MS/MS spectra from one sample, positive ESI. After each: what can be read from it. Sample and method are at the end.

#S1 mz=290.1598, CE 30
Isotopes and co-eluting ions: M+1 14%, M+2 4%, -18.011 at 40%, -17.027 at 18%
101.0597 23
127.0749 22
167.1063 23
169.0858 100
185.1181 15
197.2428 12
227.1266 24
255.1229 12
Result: The ion is C13H24NO6+. Confidence 0.97. Elutes at 0.6 min.
Peak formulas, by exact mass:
  m/z 255.1229 C13H19O5+ loss of H2O + NH3
  m/z 227.1266 C12H19O4+ loss of CH5NO2
  m/z 169.0858 C9H13O3+
  m/z 167.1063 C10H15O2+
  m/z 127.0749 C7H11O2+
  m/z 101.0597 C5H9O2+

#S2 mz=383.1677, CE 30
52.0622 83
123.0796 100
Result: The ion is C17H28NaO8+. This ion alone may not settle the call. Confidence 0.93. Elutes at 0.6 min.
Peak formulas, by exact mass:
  m/z 123.0796 C8H11O+

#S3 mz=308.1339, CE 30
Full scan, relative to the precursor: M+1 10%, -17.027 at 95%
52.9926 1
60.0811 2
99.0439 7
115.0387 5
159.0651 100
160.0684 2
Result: The ion is C12H22NO8+. Confidence 0.99. Elutes at 0.7 min.
Peak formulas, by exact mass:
  m/z 159.0651 C7H11O4+
  m/z 115.0387 C5H7O3+
  m/z 99.0439 C5H7O2+

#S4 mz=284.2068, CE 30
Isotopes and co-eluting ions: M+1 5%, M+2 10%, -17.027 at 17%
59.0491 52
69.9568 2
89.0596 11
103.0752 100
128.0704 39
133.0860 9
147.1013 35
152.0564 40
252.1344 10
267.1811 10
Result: The ion is C12H30NO6+. Likely class: Organooxygen compounds. Confidence 1.00. Elutes at 0.7 min.
Peak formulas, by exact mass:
  m/z 147.1013 C7H15O3+
  m/z 133.0860 C6H13O3+
  m/z 103.0752 C5H11O2+
  m/z 89.0596 C4H9O2+
  m/z 59.0491 C3H7O+

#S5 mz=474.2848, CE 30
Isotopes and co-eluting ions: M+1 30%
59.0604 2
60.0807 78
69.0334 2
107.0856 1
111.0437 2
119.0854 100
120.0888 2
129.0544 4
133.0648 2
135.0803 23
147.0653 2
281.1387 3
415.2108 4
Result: The ion is best explained as C27H40NO6+. Elutes at 0.7 min.
Peak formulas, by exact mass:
  m/z 135.0803 C9H11O+
  m/z 119.0854 C9H11+
  m/z 60.0807 C3H10N+

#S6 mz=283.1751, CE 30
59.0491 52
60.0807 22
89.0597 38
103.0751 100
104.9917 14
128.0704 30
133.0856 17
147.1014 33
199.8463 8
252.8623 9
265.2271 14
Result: Likely formula C12H26O7 ([M+H]+, ion C12H27O7+). Likely class: Organooxygen compounds. Confidence 0.98. Elutes at 0.8 min.
Peak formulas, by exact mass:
  m/z 147.1014 C7H15O3+
  m/z 133.0856 C6H13O3+
  m/z 103.0751 C5H11O2+
  m/z 89.0597 C4H9O2+
  m/z 59.0491 C3H7O+
Candidates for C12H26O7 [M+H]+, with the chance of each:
  COCCOCCOCCOCCOCCOCO, p=0.34
  COCCOCCOCCOCCOCC(O)CO, p=0.08
  none of these, p=0.58

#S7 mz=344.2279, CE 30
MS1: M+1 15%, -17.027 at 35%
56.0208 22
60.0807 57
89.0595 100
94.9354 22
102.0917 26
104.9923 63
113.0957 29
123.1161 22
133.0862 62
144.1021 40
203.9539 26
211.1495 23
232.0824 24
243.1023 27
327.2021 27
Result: The ion is C14H34NO8+. Confidence 0.95. Elutes at 0.8 min.
Peak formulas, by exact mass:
  m/z 133.0862 C6H13O3+
  m/z 123.1161 C9H15+
  m/z 113.0957 C7H13O+
  m/z 89.0595 C4H9O2+

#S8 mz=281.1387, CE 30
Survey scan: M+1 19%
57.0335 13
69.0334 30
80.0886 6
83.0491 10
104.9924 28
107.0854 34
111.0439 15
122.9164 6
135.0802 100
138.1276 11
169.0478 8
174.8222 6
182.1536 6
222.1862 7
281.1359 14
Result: The ion is C15H21O5+. Confidence 1.00. Elutes at 0.8 min.
Peak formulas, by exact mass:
  m/z 281.1359 C15H21O5+ precursor
  m/z 135.0802 C9H11O+
  m/z 111.0439 C6H7O2+
  m/z 107.0854 C8H11+
  m/z 83.0491 C5H7O+
  m/z 69.0334 C4H5O+
  m/z 57.0335 C3H5O+
Candidates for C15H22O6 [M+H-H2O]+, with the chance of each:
  Cc1ccc(C2OC(CO)C(O)C(C(O)CO)O2)cc1C, p=0.27
  Cc1ccc(C2OCC(O)C(C(O)C(O)CO)O2)cc1C, p=0.09
  Cc1ccc(C2OCC(O)C(C(O)C(O)CO)O2)c(C)c1, p=0.07
  none of these, p=0.57

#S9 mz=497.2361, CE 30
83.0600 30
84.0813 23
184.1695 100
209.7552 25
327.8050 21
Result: No annotation. Elutes at 0.8 min.

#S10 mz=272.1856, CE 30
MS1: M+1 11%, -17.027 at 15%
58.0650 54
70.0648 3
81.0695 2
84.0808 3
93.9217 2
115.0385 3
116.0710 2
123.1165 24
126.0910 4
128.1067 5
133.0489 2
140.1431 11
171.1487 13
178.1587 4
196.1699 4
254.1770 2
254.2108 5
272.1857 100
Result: Likely formula C14H25NO4 ([M+H]+, ion C14H26NO4+). Likely class: Fatty Acyls. Confidence 0.94. Elutes at 0.8 min.
Peak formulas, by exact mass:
  m/z 272.1857 C14H26NO4+ precursor
  m/z 196.1699 C12H22NO+ loss of C2H4O3
  m/z 178.1587 C12H20N+ loss of C2H6O4
  m/z 140.1431 C9H18N+
  m/z 133.0489 C5H9O4+
  m/z 128.1067 C7H14NO+
  m/z 126.0910 C7H12NO+
  m/z 123.1165 C9H15+
  m/z 116.0710 C5H10NO2+
  m/z 115.0385 C5H7O3+
  m/z 84.0808 C5H10N+
  m/z 70.0648 C4H8N+
  m/z 58.0650 C3H8N+
Candidates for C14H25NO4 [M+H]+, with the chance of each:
  COC(=O)CCC(=O)OC1CC(C)(C)NC(C)(C)C1, p=0.25
  CC1(C)CC(OC(=O)CCCC(=O)O)CC(C)(C)N1, p=0.23
  CC(CC(=O)OC1CC(C)(C)NC(C)(C)C1)C(=O)O, p=0.04
  none of these, p=0.48

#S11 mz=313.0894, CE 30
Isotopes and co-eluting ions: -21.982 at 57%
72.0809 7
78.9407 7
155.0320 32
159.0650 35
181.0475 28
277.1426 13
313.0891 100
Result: Likely formula C12H18O8 ([M+Na]+, ion C12H18NaO8+). Confidence 0.96. Elutes at 0.8 min.
Peak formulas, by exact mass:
  m/z 313.0891 C12H18NaO8+ precursor
  m/z 181.0475 C7H10NaO4+
  m/z 159.0650 C7H11O4+
  m/z 155.0320 C5H8NaO4+
Candidates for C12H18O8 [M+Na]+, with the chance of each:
  COC(=O)CCC(=O)OCCOC(=O)CCC(=O)OC, p=0.17
  2-(2-acetyloxypropanoyloxy)ethyl 2-acetyloxypropanoate, CC(=O)OC(C)C(=O)OCCOC(=O)C(C)OC(C)=O, p=0.11
  2,3-diacetyloxypropyl 2-acetyloxypropanoate, CC(=O)OCC(COC(=O)C(C)OC(C)=O)OC(C)=O, p=0.10
  2-(3-acetyloxypropanoyloxy)ethyl 3-acetyloxypropanoate, CC(=O)OCCC(=O)OCCOC(=O)CCOC(C)=O, p=0.09
  none of these, p=0.53

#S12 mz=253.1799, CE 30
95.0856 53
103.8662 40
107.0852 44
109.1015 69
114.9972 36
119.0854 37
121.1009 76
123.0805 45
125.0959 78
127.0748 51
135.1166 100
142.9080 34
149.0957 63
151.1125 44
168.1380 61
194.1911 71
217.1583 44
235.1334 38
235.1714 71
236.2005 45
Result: The ion is C15H25O3+. Confidence 0.99. Elutes at 0.8 min.
Peak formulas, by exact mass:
  m/z 217.1583 C15H21O+ loss of 2 H2O
  m/z 149.0957 C10H13O+
  m/z 135.1166 C10H15+
  m/z 127.0748 C7H11O2+
  m/z 125.0959 C8H13O+
  m/z 123.0805 C8H11O+
  m/z 121.1009 C9H13+
  m/z 119.0854 C9H11+
  m/z 109.1015 C8H13+
  m/z 107.0852 C8H11+
  m/z 95.0856 C7H11+
Candidates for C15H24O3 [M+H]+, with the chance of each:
  juvenile hormone III acid, CC(=CC(=O)O)CCC=C(C)CCC1OC1(C)C, p=0.30
  3-formyl-7,11-dimethyldodeca-6,10-dienoic acid, CC(C)=CCCC(C)=CCCC(C=O)CC(=O)O, p=0.03
  none of these, p=0.67

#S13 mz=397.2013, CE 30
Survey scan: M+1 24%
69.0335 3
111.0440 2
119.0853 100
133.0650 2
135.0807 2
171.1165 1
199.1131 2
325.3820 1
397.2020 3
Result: The ion is C24H29O5+. Confidence 0.96. Elutes at 0.8 min.
Peak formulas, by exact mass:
  m/z 397.2020 C24H29O5+ precursor
  m/z 119.0853 C9H11+

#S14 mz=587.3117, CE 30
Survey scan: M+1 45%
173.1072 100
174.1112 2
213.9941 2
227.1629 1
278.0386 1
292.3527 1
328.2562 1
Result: Unknown. Elutes at 0.9 min.

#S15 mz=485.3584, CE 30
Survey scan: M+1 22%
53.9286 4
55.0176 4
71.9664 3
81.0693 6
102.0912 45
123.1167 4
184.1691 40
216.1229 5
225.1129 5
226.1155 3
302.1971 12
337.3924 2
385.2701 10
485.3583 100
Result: Likely formula C26H48N2O6 ([M+H]+, ion C26H49N2O6+). Confidence 0.97. Elutes at 0.9 min.
Peak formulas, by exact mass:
  m/z 485.3583 C26H49N2O6+ precursor
  m/z 385.2701 C20H37N2O5+
  m/z 216.1229 C10H18NO4+
  m/z 184.1691 C11H22NO+
  m/z 123.1167 C9H15+
  m/z 102.0912 C5H12NO+
  m/z 81.0693 C6H9+
  m/z 55.0176 C3H3O+
Candidates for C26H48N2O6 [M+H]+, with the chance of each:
  CC1(C)CC(OC(=O)CCC(=O)OC2CC(C)(C)N(CCO)C(C)(C)C2)CC(C)(C)N1CCO, p=0.49
  CCON1C(C)(C)CC(OC(=O)CCC(=O)OC2CC(C)(C)N(OCC)C(C)(C)C2)CC1(C)C, p=0.05
  none of these, p=0.46

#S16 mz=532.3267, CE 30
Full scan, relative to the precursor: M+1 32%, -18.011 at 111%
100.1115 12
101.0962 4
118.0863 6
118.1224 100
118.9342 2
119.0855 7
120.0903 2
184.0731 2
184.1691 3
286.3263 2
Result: Ion formula probably C30H46NO7+. This ion alone may not settle the call. Confidence 0.71. Elutes at 0.9 min.
Peak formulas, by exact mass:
  m/z 119.0855 C9H11+
  m/z 118.1224 C6H16NO+
  m/z 118.0863 C5H12NO2+
  m/z 101.0962 C6H13O+
  m/z 100.1115 C6H14N+

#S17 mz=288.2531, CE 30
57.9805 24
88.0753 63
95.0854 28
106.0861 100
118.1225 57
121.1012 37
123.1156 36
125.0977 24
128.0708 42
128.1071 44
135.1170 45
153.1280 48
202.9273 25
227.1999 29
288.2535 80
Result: The ion is C16H34NO3+. Confidence 0.91. Elutes at 0.9 min.
Peak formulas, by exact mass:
  m/z 288.2535 C16H34NO3+ precursor
  m/z 227.1999 C14H27O2+ loss of C2H7NO
  m/z 153.1280 C10H17O+
  m/z 135.1170 C10H15+
  m/z 128.1071 C7H14NO+
  m/z 128.0708 C6H10NO2+
  m/z 123.1156 C9H15+
  m/z 121.1012 C9H13+
  m/z 118.1225 C6H16NO+
  m/z 106.0861 C4H12NO2+
  m/z 95.0854 C7H11+
  m/z 88.0753 C4H10NO+
Candidates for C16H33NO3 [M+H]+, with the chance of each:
  Lauryl diethanolamide, CCCCCCCCCCCC(=O)N(CCO)CCO, p=0.30
  none of these, p=0.70

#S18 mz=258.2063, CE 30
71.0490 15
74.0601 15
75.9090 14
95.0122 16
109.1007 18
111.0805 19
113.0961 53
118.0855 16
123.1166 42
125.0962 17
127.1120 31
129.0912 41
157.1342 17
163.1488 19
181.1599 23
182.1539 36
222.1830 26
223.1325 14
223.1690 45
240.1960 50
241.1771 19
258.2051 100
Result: The ion is C14H28NO3+. Confidence 0.92. Elutes at 0.9 min.
Peak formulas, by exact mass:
  m/z 258.2051 C14H28NO3+ precursor
  m/z 240.1960 C14H26NO2+ loss of H2O
  m/z 223.1690 C14H23O2+ loss of H2O + NH3
  m/z 182.1539 C11H20NO+ loss of C3H8O2
  m/z 163.1488 C12H19+ loss of C2H9NO3
  m/z 129.0912 C7H13O2+
  m/z 127.1120 C8H15O+
  m/z 125.0962 C8H13O+
  m/z 123.1166 C9H15+
  m/z 118.0855 C5H12NO2+
  m/z 113.0961 C7H13O+
  m/z 111.0805 C7H11O+
  m/z 109.1007 C8H13+
  m/z 95.0122 C5H3O2+
  m/z 74.0601 C3H8NO+
  m/z 71.0490 C4H7O+

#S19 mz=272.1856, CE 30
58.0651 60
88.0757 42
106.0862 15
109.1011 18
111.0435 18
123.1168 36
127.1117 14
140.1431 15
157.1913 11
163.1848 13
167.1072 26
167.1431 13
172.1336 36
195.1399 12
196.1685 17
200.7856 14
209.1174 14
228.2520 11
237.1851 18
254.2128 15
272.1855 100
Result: The ion is C14H26NO4+. Confidence 0.95. Elutes at 0.9 min.
Peak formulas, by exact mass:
  m/z 272.1855 C14H26NO4+ precursor
  m/z 209.1174 C12H17O3+ loss of C2H9NO
  m/z 196.1685 C12H22NO+ loss of C2H4O3
  m/z 172.1336 C9H18NO2+
  m/z 167.1431 C11H19O+
  m/z 167.1072 C10H15O2+
  m/z 140.1431 C9H18N+
  m/z 127.1117 C8H15O+
  m/z 123.1168 C9H15+
  m/z 111.0435 C6H7O2+
  m/z 109.1011 C8H13+
  m/z 106.0862 C4H12NO2+
  m/z 88.0757 C4H10NO+
  m/z 58.0651 C3H8N+

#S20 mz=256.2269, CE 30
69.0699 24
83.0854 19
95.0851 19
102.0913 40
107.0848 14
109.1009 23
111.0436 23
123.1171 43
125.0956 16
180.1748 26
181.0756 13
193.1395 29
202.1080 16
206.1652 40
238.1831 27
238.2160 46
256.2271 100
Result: The ion is C15H30NO2+. Confidence 0.99. Elutes at 0.9 min.
Peak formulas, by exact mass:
  m/z 256.2271 C15H30NO2+ precursor
  m/z 238.2160 C15H28NO+ loss of H2O
  m/z 206.1652 C14H22O+•
  m/z 180.1748 C12H22N+ loss of C3H8O2
  m/z 125.0956 C8H13O+
  m/z 123.1171 C9H15+
  m/z 111.0436 C6H7O2+
  m/z 109.1009 C8H13+
  m/z 107.0848 C8H11+
  m/z 102.0913 C5H12NO+
  m/z 95.0851 C7H11+
  m/z 83.0854 C6H11+
  m/z 69.0699 C5H9+

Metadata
MS platform: Thermo Orbitrap ID-X Tribrid
Sample: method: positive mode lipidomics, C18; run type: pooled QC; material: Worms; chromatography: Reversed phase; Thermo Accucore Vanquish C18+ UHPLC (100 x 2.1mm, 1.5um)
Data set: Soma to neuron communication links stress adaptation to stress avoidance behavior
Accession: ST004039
